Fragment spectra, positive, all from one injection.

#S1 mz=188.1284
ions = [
    (76.0396,803,"C2H6NO2+"),
    (85.1002,55,"C6H13+"),
    (95.0851,471,"C7H11+ loss of C2H7NO3"),
    (96.0874,34),
    (113.0962,500,"C7H13O+ loss of C2H5NO2"),
    (114.0982,28),
    (114.9661,37),
    (119.9768,50),
    (131.9789,50),
    (142.1232,23),
    (151.1136,44),
    (170.1033,64),
    (170.1232,89),
    (172.0589,37),
    (188.1287,999,"C9H18NO3+ precursor")
]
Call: Likely formula C9H17NO3 ([M+H]+, ion C9H18NO3+). Estimated probability 0.97. RT = 4.3 min.
Candidates for C9H17NO3 [M+H]+, with the chance of each: N-Heptanoylglycine, CCCCCCC(=O)NCC(=O)O (8%) | 4-methylhexanoylglycine, CCC(C)CCC(=O)NCC(=O)O (3%) | something else (89%)

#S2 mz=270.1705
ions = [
    (76.0394,261,"C2H6NO2+"),
    (81.0699,28,"C6H9+"),
    (85.0652,34,"C5H9O+"),
    (93.0697,36,"C7H9+"),
    (107.0867,49,"C8H11+"),
    (118.0495,66,"C4H8NO3+"),
    (133.1017,110,"C10H13+"),
    (135.0815,28,"C9H11O+"),
    (135.1168,172,"C10H15+"),
    (136.1185,41),
    (149.1333,247,"C11H17+"),
    (151.1093,66),
    (153.1279,125,"C10H17O+"),
    (159.1150,66),
    (177.1277,226,"C12H17O+ loss of C2H7NO3"),
    (178.1305,96),
    (182.0773,37),
    (195.1393,78,"C12H19O2+ loss of C2H5NO2"),
    (238.0492,39),
    (252.1595,304,"C14H22NO3+ loss of H2O"),
    (253.1597,64),
    (270.1694,999,"C14H24NO4+ precursor")
]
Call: Likely formula C14H23NO4 ([M+H]+, ion C14H24NO4+). Estimated probability 0.86. RT = 4.4 min

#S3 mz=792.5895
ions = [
    (124.9998,87,"C2H6O4P+"),
    (184.0731,999,"C5H15NO4P+"),
    (185.0759,56),
    (610.5228,27),
    (790.5814,26),
    (792.5910,427,"C46H83NO7P+ precursor")
]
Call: ether phosphatidylcholine; PC O-38:6; C46H82NO7P; [M+H]+. Sum composition; the individual chains are not resolved. RT = 11.2 min

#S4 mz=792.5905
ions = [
    (125.0026,28),
    (184.0352,23),
    (184.0736,999,"C5H15NO4P+"),
    (185.0756,70),
    (186.0539,21),
    (186.0801,27),
    (789.0522,31),
    (789.5312,41),
    (792.5881,755,"C46H83NO7P+ precursor")
]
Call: Lipid: PC O-38:6 (C46H82NO7P, [M+H]+). Sum composition; the individual chains are not resolved. RT = 11.7 min

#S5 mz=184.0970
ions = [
    (81.0689,189,"C6H9+"),
    (109.0649,999,"C7H9O+ loss of C2H5NO2"),
    (110.0684,77),
    (131.9756,23),
    (159.9710,86),
    (184.0966,402,"C9H14NO3+ precursor")
]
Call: Composition C9H14NO3+; not identified further. Estimated probability 0.99. RT = 3.5 min

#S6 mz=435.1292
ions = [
    (121.0648,129,"C8H9O+"),
    (137.0602,47,"C8H9O2+"),
    (149.0598,416,"C9H9O2+"),
    (150.0631,25),
    (165.0556,99,"C9H9O3+"),
    (213.0917,31),
    (241.0885,33),
    (259.0962,999,"C15H15O4+"),
    (260.0993,136),
    (435.1282,86,"C21H23O10+ precursor")
]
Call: Likely formula C21H22O10 ([M+H]+, ion C21H23O10+). Estimated probability 0.94. RT = 4.8 min.
Candidates for C21H22O10 [M+H]+, with the chance of each: CC(C(=O)c1ccc(OC2OC(C(=O)O)C(O)C(O)C2O)cc1O)c1ccc(O)cc1 (23%) | something else (77%)

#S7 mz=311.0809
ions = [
    (92.0493,52,"C6H6N+"),
    (93.0564,21),
    (108.0443,51,"C6H6NO+"),
    (127.0522,21),
    (139.1122,30),
    (141.0481,24),
    (154.0636,25),
    (155.0745,50),
    (156.0107,326,"C6H6NO2S+"),
    (156.0778,534),
    (157.0141,67),
    (157.0783,51),
    (158.0736,21),
    (210.0730,22),
    (215.1360,22),
    (218.0254,86),
    (223.0742,26),
    (241.2045,29),
    (245.0732,34),
    (245.0998,47),
    (285.1599,25),
    (311.0825,999,"C12H15N4O4S+ precursor")
]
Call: C12H14N4O4S, [M+H]+: Sulfadimethoxine or an isomer (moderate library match). COc1cc(NS(=O)(=O)c2ccc(N)cc2)nc(OC)n1. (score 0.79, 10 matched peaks). RT = 4.7 min

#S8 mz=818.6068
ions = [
    (124.9994,50,"C2H6O4P+"),
    (146.9763,20),
    (184.0378,37),
    (184.0731,999,"C5H15NO4P+"),
    (185.0755,97),
    (186.0756,32),
    (496.7285,32),
    (672.6150,21),
    (697.6083,25),
    (731.0478,32),
    (755.4962,28),
    (756.5146,46),
    (814.5454,41),
    (815.5605,44),
    (816.5936,22),
    (818.6071,374,"C48H85NO7P+ precursor")
]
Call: ether phosphatidylcholine; PC O-40:7; C48H84NO7P; [M+H]+. Sum composition; the individual chains are not resolved. RT = 11.6 min

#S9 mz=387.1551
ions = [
    (76.0387,247,"C2H6NO2+"),
    (91.0541,74,"C7H7+"),
    (194.0805,999,"C10H12NO3+"),
    (195.0834,146),
    (216.0638,127,"C12H10NO3+"),
    (217.0617,25)
]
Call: Composition C20H23N2O6+; not identified further. Estimated probability 0.99. RT = 3.2 min

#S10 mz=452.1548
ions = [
    (121.0653,109,"C8H9O+"),
    (137.0523,45),
    (141.0168,35),
    (149.0592,457,"C9H9O2+"),
    (150.0593,104),
    (165.0524,95),
    (187.1542,25),
    (213.0945,45),
    (241.0797,34),
    (252.1212,23),
    (259.0962,999,"C15H15O4+"),
    (260.0671,34),
    (260.1009,154),
    (289.1387,23),
    (293.1295,32),
    (316.0388,29),
    (351.0727,59,"C16H15O9+"),
    (379.0069,26),
    (404.9707,25),
    (435.1289,434,"C21H23O10+ loss of NH3"),
    (436.1336,33),
    (437.1526,35)
]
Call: Likely formula C21H22O10 ([M+NH4]+, ion C21H26NO10+). Estimated probability 0.95. RT = 4.8 min.
Candidates for C21H22O10 [M+NH4]+, with the chance of each: CC(C(=O)c1ccc(OC2OC(C(=O)O)C(O)C(O)C2O)cc1O)c1ccc(O)cc1 (17%) | something else (83%)

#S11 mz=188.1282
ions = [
    (76.0388,999,"C2H6NO2+"),
    (77.0431,116),
    (83.0229,100),
    (85.1009,390,"C6H13+"),
    (87.0460,66),
    (95.0856,432,"C7H11+ loss of C2H7NO3"),
    (105.0446,127),
    (113.0965,297,"C7H13O+ loss of C2H5NO2"),
    (114.0971,93),
    (115.0740,69,"C6H11O2+ loss of C3H7NO"),
    (115.0977,69),
    (125.9625,58),
    (131.0469,332),
    (131.1068,104,"C7H15O2+ loss of C2H3NO"),
    (141.0559,77),
    (141.1265,174),
    (161.0686,123),
    (188.1310,378)
]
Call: Likely formula C9H17NO3 ([M+H]+, ion C9H18NO3+). Class: Carboxylic acids and derivatives. Estimated probability 0.91. RT = 4.1 min.
Candidates for C9H17NO3 [M+H]+, with the chance of each: N-Heptanoylglycine, CCCCCCC(=O)NCC(=O)O (8%) | 4-methylhexanoylglycine, CCC(C)CCC(=O)NCC(=O)O (3%) | something else (89%)

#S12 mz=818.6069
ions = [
    (184.0728,999,"C5H15NO4P+"),
    (185.0703,38),
    (605.1069,27),
    (704.5936,20),
    (814.5634,35),
    (815.5704,43),
    (816.5939,55),
    (818.6064,383,"C48H85NO7P+ precursor")
]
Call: [M+H]+ of PC O-40:7, C48H84NO7P (rule-based lipid annotation). RT = 11.6 min

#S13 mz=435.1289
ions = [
    (121.0646,145,"C8H9O+"),
    (137.0574,56),
    (149.0597,383,"C9H9O2+"),
    (150.0637,49),
    (159.0269,24),
    (165.0554,105,"C9H9O3+"),
    (213.0892,40,"C14H13O2+"),
    (241.0847,24),
    (259.0972,999,"C15H15O4+"),
    (260.0987,137),
    (261.1036,25),
    (435.1271,104,"C21H23O10+ precursor")
]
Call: Likely formula C21H22O10 ([M+H]+, ion C21H23O10+). Estimated probability 0.98. RT = 4.8 min.
Candidates for C21H22O10 [M+H]+, with the chance of each: CC(C(=O)c1ccc(OC2OC(C(=O)O)C(O)C(O)C2O)cc1O)c1ccc(O)cc1 (22%) | O=C(CCc1ccccc1O)c1cc(OC2OC(C(=O)O)C(O)C(O)C2O)ccc1O (6%) | O=C(CCc1ccccc1O)c1cc(O)ccc1OC1OC(C(=O)O)C(O)C(O)C1O (4%) | something else (68%)

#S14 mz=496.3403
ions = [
    (86.0971,32,"C5H12N+"),
    (104.1066,140,"C5H14NO+"),
    (105.1110,52),
    (125.0016,32),
    (132.9834,42),
    (143.0852,39,"C11H11+"),
    (166.0630,39,"C5H13NO3P+"),
    (184.0743,663),
    (211.1159,31),
    (233.1148,32),
    (247.2333,42),
    (258.1138,56),
    (260.9000,76),
    (272.3070,35),
    (313.2653,55),
    (318.8348,45),
    (328.8826,32),
    (343.0775,32),
    (419.3310,49,"C23H48O4P+ loss of CH3NO3"),
    (427.4352,63),
    (463.9383,58),
    (496.3380,999,"C24H51NO7P+ precursor")
]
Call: LPC 16:0, C24H50NO7P, [M+H]+; lysophosphatidylcholine by its class-specific fragments. RT = 8.2 min

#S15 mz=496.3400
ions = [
    (86.0934,22),
    (104.1072,252,"C5H14NO+"),
    (162.9036,35),
    (184.0738,718,"C5H15NO4P+"),
    (184.1328,37,"C10H18NO2+"),
    (185.0783,70),
    (203.1258,28),
    (258.1062,53),
    (290.9536,24),
    (291.0270,22),
    (313.2756,67,"C19H37O3+"),
    (338.9170,23),
    (390.2728,24),
    (394.7635,24),
    (410.9870,29),
    (437.1909,23),
    (441.0124,23),
    (478.3296,62,"C24H49NO6P+ loss of H2O"),
    (479.2895,27),
    (480.3474,23),
    (492.0645,27),
    (496.3413,999,"C24H51NO7P+ precursor")
]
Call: LPC 16:0, C24H50NO7P, [M+H]+; lysophosphatidylcholine by its class-specific fragments. RT = 8.2 min

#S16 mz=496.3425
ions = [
    (87.0906,88),
    (104.1071,228,"C5H14NO+"),
    (145.0534,79),
    (180.9960,67),
    (184.0738,838,"C5H15NO4P+"),
    (185.0770,194),
    (191.1794,118,"C14H23+"),
    (216.9893,67),
    (236.9033,70),
    (251.0198,73),
    (256.0185,58),
    (275.8766,58),
    (282.8905,73),
    (313.2717,79,"C19H37O3+"),
    (338.9297,64),
    (392.8812,67),
    (431.8358,82),
    (437.0064,73),
    (437.1895,64),
    (437.2984,67),
    (478.3367,70),
    (496.3432,999,"C24H51NO7P+ precursor")
]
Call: lysophosphatidylcholine; LPC 16:0; C24H50NO7P; [M+H]+. RT = 8.3 min

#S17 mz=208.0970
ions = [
    (76.0386,814,"C2H6NO2+"),
    (77.0374,27,"C6H5+ phenyl"),
    (84.9588,70),
    (91.0540,27,"C7H7+ benzyl/tropylium"),
    (105.0697,671,"C8H9+ (*CCc1ccccc1)"),
    (106.0742,77),
    (112.9432,38),
    (125.9841,26),
    (131.0852,28),
    (133.0638,309,"C9H9O+ (*C(=O)CCc1ccccc1)"),
    (134.0671,38),
    (143.9836,34),
    (148.0742,26),
    (162.0887,79),
    (165.9606,24),
    (180.0573,26),
    (180.1069,27),
    (184.9653,33),
    (186.0130,24),
    (189.0711,30),
    (201.0448,43),
    (208.0964,999,"C11H14NO3+ precursor")
]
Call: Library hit: Phenylpropionylglycine; C11H13NO3; [M+H]+; O=C(O)CNC(=O)CCc1ccccc1. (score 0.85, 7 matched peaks). RT = 3.8 min

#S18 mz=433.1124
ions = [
    (123.0437,133,"C7H7O2+"),
    (124.0468,23),
    (135.0415,27),
    (137.0255,32),
    (161.1364,23),
    (163.0410,136),
    (195.1149,20),
    (199.0762,26),
    (255.0660,154,"C15H11O4+"),
    (256.0692,62),
    (257.0399,31),
    (257.0804,999,"C15H13O4+"),
    (258.0825,132),
    (431.0963,52),
    (431.1743,36),
    (433.1134,83,"C21H21O10+ precursor")
]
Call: Composition C21H21O10+; not identified further. Estimated probability 1.00. RT = 3.7 min

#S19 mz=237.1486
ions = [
    (123.0791,27),
    (135.0804,407,"C9H11O+"),
    (136.0852,53),
    (181.0189,21),
    (181.0862,999,"C10H13O3+ loss of C4H8"),
    (182.0919,70),
    (237.1499,379,"C14H21O3+ precursor")
]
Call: Composition C14H21O3+; not identified further. Estimated probability 1.00. RT = 5.2 min

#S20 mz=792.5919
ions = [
    (124.9989,50,"C2H6O4P+"),
    (165.1013,23),
    (184.0729,999,"C5H15NO4P+"),
    (185.0773,96),
    (215.1499,27),
    (482.6783,28),
    (576.8139,22),
    (789.5607,41),
    (790.0772,22),
    (792.5889,337,"C46H83NO7P+ precursor")
]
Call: ether phosphatidylcholine; PC O-38:6; C46H82NO7P; [M+H]+. RT = 11.2 min

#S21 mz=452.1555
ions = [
    (121.0634,210),
    (135.0042,30),
    (137.0599,66,"C8H9O2+"),
    (149.0607,535,"C9H9O2+"),
    (150.0677,86),
    (165.0553,123,"C9H9O3+"),
    (181.0974,30),
    (213.0924,36),
    (225.1035,33),
    (251.1657,26),
    (253.1459,46),
    (259.0968,999,"C15H15O4+"),
    (260.1017,182),
    (275.8418,30),
    (278.0698,37),
    (334.0609,34),
    (392.0705,35),
    (411.0755,31),
    (435.1239,490),
    (436.1234,45,"C20H22NO10+ loss of CH4"),
    (437.1392,64),
    (450.2123,28)
]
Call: Likely formula C21H22O10 ([M+NH4]+, ion C21H26NO10+). Estimated probability 0.94. RT = 4.8 min.
Candidates for C21H22O10 [M+NH4]+, with the chance of each: CC(C(=O)c1ccc(OC2OC(C(=O)O)C(O)C(O)C2O)cc1O)c1ccc(O)cc1 (17%) | something else (83%)

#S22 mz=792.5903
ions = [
    (125.0017,43),
    (184.0735,999,"C5H15NO4P+"),
    (185.0778,83),
    (284.8563,26),
    (311.1460,21),
    (360.6693,22),
    (736.6790,22),
    (792.5960,338,"C46H83NO7P+ precursor")
]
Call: ether phosphatidylcholine; PC O-38:6; C46H82NO7P; [M+H]+. RT = 11.2 min

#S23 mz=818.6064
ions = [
    (161.1367,20),
    (184.0734,999,"C5H15NO4P+"),
    (185.0780,161),
    (309.8382,21),
    (335.9485,22),
    (375.7580,21),
    (375.7950,26),
    (387.2729,28),
    (452.7174,20),
    (468.9649,22),
    (470.7115,21),
    (475.1868,23),
    (610.5861,22),
    (673.6653,26),
    (756.4669,25),
    (814.5818,71),
    (815.0554,31),
    (815.5598,52),
    (815.6059,36),
    (816.5954,36),
    (816.7139,21),
    (818.6097,324,"C48H85NO7P+ precursor")
]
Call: Level 3: PC O-40:7 | C48H84NO7P | [M+H]+. RT = 11.6 min

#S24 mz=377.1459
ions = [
    (170.0710,33),
    (172.0882,105),
    (190.0478,12),
    (194.0759,20),
    (195.0685,14),
    (195.0871,18),
    (196.0940,13),
    (198.0657,50,"C11H8N3O+"),
    (200.0806,29,"C11H10N3O+"),
    (206.0788,13),
    (216.0801,83),
    (217.0446,14),
    (219.0362,13),
    (235.0197,13),
    (240.0606,14),
    (243.0872,570),
    (244.0891,61),
    (285.0935,18),
    (298.0784,13),
    (359.1274,26),
    (373.3763,14),
    (377.1457,999,"C17H21N4O6+ precursor")
]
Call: C17H20N4O6, [M+H]+: Riboflavin or an isomer (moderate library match). Cc1cc2nc3c(=O)[nH]c(=O)nc-3n(CC(O)C(O)C(O)CO)c2cc1C. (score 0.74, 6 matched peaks). RT = 3.5 min

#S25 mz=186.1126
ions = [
    (75.0452,40,"C3H7O2+"),
    (83.0855,518,"C6H11+"),
    (93.0660,36),
    (94.0735,32),
    (97.0495,39),
    (97.0660,116,"C6H9O+ loss of C3H7NO2"),
    (107.0849,99,"C8H11+ loss of CH5NO3"),
    (111.0817,498,"C7H11O+ loss of C2H5NO2"),
    (117.0532,43),
    (117.9789,36),
    (130.0658,100),
    (131.9670,36),
    (144.9669,32),
    (149.0988,60),
    (159.0874,33),
    (161.0667,39),
    (163.1151,46),
    (165.0863,32),
    (167.1034,186),
    (170.1169,84),
    (181.1301,39),
    (186.1139,999,"C9H16NO3+ precursor")
]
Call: Composition C9H16NO3+; not identified further. Estimated probability 0.97. RT = 3.6 min

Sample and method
Source: Mus musculus
MS platform: Bruker impact HD (Q-TOF)
Preparation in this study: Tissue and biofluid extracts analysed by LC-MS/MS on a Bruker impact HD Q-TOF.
Sample metadata: material: urine; time: embryonic day 17.5; treatment: poly(I:C) (maternal immune stimulation)
Data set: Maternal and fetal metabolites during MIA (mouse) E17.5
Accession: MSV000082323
